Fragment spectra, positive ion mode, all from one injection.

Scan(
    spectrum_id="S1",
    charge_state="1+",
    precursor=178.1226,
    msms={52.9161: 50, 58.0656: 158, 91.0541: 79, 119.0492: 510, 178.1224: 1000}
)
Ion formula C11H16NO+; adduct and structure open. Class: Benzene and substituted derivatives. RT = 1.8 min.
Chance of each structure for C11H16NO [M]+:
0.20 (3-formylphenyl)methyl-trimethylazanium, C[N+](C)(C)Cc1cccc(C=O)c1
0.20 (2-formylphenyl)methyl-trimethylazanium, C[N+](C)(C)Cc1ccccc1C=O
0.16 trimethyl(phenacyl)azanium, C[N+](C)(C)CC(=O)c1ccccc1
0.04 (4-formylphenyl)methyl-trimethylazanium, C[N+](C)(C)Cc1ccc(C=O)cc1
0.40 not listed

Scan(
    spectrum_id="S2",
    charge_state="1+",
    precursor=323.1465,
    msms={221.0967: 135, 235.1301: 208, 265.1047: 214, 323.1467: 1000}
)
Ion formula C15H24NaO6+; adduct and structure open. RT = 2.0 min

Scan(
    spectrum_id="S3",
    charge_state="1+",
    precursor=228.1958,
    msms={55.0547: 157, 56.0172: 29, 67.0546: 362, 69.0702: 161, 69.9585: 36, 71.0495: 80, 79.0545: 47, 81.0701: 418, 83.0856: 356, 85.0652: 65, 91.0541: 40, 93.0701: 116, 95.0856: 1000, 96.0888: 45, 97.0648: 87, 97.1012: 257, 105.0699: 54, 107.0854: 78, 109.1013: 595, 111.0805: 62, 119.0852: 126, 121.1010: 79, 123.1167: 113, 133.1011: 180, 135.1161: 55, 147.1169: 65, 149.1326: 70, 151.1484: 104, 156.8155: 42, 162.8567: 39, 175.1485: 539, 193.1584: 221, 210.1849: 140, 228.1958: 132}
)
Ion formula C13H26NO2+; adduct and structure open. Class: Fatty Acyls. RT = 2.3 min

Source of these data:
Mass spectrometer: Q Exactive
Study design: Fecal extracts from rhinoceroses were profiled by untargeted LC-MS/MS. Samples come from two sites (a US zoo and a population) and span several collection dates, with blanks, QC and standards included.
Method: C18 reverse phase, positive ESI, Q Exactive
Run type: blank
Data set: SD Zoo - Rhino fecal samples 2019
Keywords: Rhino, fecal
